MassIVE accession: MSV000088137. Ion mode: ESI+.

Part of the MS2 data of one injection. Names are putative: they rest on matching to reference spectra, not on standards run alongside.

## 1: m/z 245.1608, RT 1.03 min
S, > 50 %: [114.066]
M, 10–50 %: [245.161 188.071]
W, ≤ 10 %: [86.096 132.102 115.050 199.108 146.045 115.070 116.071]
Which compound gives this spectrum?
Likely formula C10H20N4O3 ([M+H]+, ion C10H21N4O3+). Class: Carboxylic acids and derivatives. Estimated probability 0.96.
Peak assignments: 86.096: C5H12N+; 114.066: C4H8N3O+; 115.050: C4H7N2O2+; 116.071: C5H10NO2+; 132.102: C6H14NO2+; 199.108: C9H15N2O3+ (loss of CH6N2); 245.161: C10H21N4O3+ (precursor)
Candidates for C10H20N4O3 [M+H]+, with the chance of each: 0.06 CCC(C)C(NC(=O)CN(C)C(=N)N)C(=O)O; 0.06 CC(C)CC(NC(=O)CN(C)C(=N)N)C(=O)O; 0.88 none of these

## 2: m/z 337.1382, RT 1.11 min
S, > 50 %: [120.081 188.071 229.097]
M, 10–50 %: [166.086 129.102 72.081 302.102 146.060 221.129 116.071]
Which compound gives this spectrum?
Likely formula C16H20N2O6 ([M+H]+, ion C16H21N2O6+). Estimated probability 0.90.
Peak assignments: 72.081: C4H10N+; 116.071: C5H10NO2+; 120.081: C8H10N+; 129.102: C6H13N2O+; 146.060: C9H8NO+; 166.086: C9H12NO2+; 188.071: C11H10NO2+; 221.129: C12H17N2O2+; 229.097: C13H13N2O2+; 302.102: C16H16NO5+ (loss of H2O + NH3)

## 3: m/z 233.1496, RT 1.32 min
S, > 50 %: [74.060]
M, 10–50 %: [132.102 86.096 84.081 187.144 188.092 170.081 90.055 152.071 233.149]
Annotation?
Likely formula C10H20N2O4 ([M+H]+, ion C10H21N2O4+). Class: Carboxylic acids and derivatives. Estimated probability 0.99.
Peak assignments: 74.060: C3H8NO+; 84.081: C5H10N+; 86.096: C5H12N+; 90.055: C3H8NO2+; 132.102: C6H14NO2+; 152.071: C8H10NO2+ (loss of C2H11NO2); 170.081: C8H12NO3+ (loss of C2H9NO); 187.144: C9H19N2O2+ (loss of CH2O2); 188.092: C8H14NO4+ (loss of C2H7N); 233.149: C10H21N2O4+ (precursor)
Candidates for C10H20N2O4 [M+H]+, with the chance of each: 0.06 Thr-Ile, CCC(C)C(NC(=O)C(N)C(C)O)C(=O)O; 0.05 Threonylleucine, CC(C)CC(NC(=O)C(N)C(C)O)C(=O)O; 0.89 none of these

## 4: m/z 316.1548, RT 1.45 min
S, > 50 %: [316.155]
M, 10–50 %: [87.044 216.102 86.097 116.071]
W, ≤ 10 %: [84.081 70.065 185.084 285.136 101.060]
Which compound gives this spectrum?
Composition C18H22NO4+; not identified further. Estimated probability 0.99.
Peak assignments: 70.065: C4H8N+; 84.081: C5H10N+; 86.097: C5H12N+; 87.044: C4H7O2+; 101.060: C5H9O2+; 116.071: C5H10NO2+; 185.084: C12H11NO+•; 216.102: C13H14NO2+; 285.136: C17H19NO3+•; 316.155: C18H22NO4+ (precursor)

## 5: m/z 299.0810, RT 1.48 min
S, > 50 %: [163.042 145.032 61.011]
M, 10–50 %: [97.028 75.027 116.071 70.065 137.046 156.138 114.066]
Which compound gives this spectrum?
Tentative: 5'-Methylthioinosine (C11H14N4O4S, [M+H]+), CSCC1OC(n2cnc3c(=O)nc[nH]c32)C(O)C1O, or a close isomer. Class: 5-deoxyribonucleosides.
Peak assignments: 61.011: C2H5S+; 75.027: C3H7S+; 97.028: C5H5O2+; 137.046: C5H5N4O+; 145.032: C6H9O2S+; 163.042: C6H11O3S+

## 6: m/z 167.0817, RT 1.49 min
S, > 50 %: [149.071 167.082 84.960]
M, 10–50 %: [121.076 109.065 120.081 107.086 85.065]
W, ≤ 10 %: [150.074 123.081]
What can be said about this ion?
Composition C8H11N2O2+; not identified further. Estimated probability 0.98.
Peak assignments: 85.065: C5H9O+ (loss of C3H2N2O); 109.065: C7H9O+ (loss of CH2N2O); 121.076: C7H9N2+ (loss of CH2O2); 149.071: C8H9N2O+ (loss of H2O); 167.082: C8H11N2O2+ (precursor)

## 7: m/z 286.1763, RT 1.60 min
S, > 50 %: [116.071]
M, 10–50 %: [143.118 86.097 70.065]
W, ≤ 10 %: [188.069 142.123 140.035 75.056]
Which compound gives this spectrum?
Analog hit: Valylproline | CC(C)C(N)C(=O)N1CCCC1C(=O)O | [M+H]+ | delta +71.0371 | +C3H5NO. So [M+H]+ of C13H23N3O4. The link is tentative.
Peak assignments: 70.065: C4H8N+; 86.097: C5H12N+; 116.071: C5H10NO2+; 143.118: C7H15N2O+

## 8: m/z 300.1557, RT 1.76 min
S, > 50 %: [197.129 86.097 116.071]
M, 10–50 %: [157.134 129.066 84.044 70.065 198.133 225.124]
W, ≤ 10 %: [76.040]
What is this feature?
Likely formula C13H21N3O5 ([M+H]+, ion C13H22N3O5+). Estimated probability 0.77.
Peak assignments: 70.065: C4H8N+; 76.040: C2H6NO2+; 84.044: C4H6NO+; 86.097: C5H12N+; 116.071: C5H10NO2+; 129.066: C5H9N2O2+; 157.134: C8H17N2O+; 197.129: C10H17N2O2+; 225.124: C11H17N2O3+ (loss of C2H5NO2)

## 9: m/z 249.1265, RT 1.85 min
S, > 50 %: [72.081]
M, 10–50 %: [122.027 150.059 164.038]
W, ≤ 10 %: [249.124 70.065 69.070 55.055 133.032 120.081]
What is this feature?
Likely formula C10H20N2O3S ([M+H]+, ion C10H21N2O3S+). Class: Carboxylic acids and derivatives. Estimated probability 0.96.
Peak assignments: 55.055: C4H7+; 69.070: C5H9+; 70.065: C4H8N+; 72.081: C4H10N+; 120.081: C8H10N+; 122.027: C3H8NO2S+; 133.032: C5H9O2S+; 150.059: C5H12NO2S+ (loss of C5H9NO); 164.038: C5H10NO3S+ (loss of C5H11N)
Candidates for C10H20N2O3S [M+H]+, with the chance of each: 0.28 CSCCC(NC(=O)C(N)C(C)C)C(=O)O; 0.72 none of these

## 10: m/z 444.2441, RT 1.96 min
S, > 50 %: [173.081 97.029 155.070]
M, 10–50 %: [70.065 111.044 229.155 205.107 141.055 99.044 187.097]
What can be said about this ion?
Composition C18H38NO11+; not identified further. Class: Organooxygen compounds. Estimated probability 0.95.
Peak assignments: 97.029: C5H5O2+; 99.044: C5H7O2+; 111.044: C6H7O2+; 141.055: C7H9O3+; 155.070: C8H11O3+; 173.081: C8H13O4+; 187.097: C9H15O4+; 205.107: C9H17O5+

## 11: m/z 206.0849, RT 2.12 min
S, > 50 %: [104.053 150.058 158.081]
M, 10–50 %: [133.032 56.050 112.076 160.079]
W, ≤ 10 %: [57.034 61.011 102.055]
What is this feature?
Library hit: CCC(=O)NC(CCSC)C(=O)O; C8H15NO3S; [M+H]+.
Peak assignments: 56.050: C3H6N+; 57.034: C3H5O+; 61.011: C2H5S+; 102.055: C4H8NO2+; 104.053: C4H10NS+; 112.076: C6H10NO+ (loss of C2H6O2S); 133.032: C5H9O2S+ (loss of C3H7NO); 150.058: C5H12NO2S+ (loss of C3H4O); 158.081: C7H12NO3+ (loss of CH4S); 160.079: C7H14NOS+ (loss of CH2O2)

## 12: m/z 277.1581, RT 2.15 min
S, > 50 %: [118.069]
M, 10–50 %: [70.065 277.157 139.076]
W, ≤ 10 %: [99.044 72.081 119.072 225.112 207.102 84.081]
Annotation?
Likely formula C12H24N2O3S ([M+H]+, ion C12H25N2O3S+). Class: Carboxylic acids and derivatives. Estimated probability 0.94.
Peak assignments: 70.065: C4H8N+; 72.081: C4H10N+; 84.081: C5H10N+; 99.044: C5H7O2+; 118.069: C5H12NS+; 139.076: C8H11O2+; 277.157: C12H25N2O3S+ (precursor)
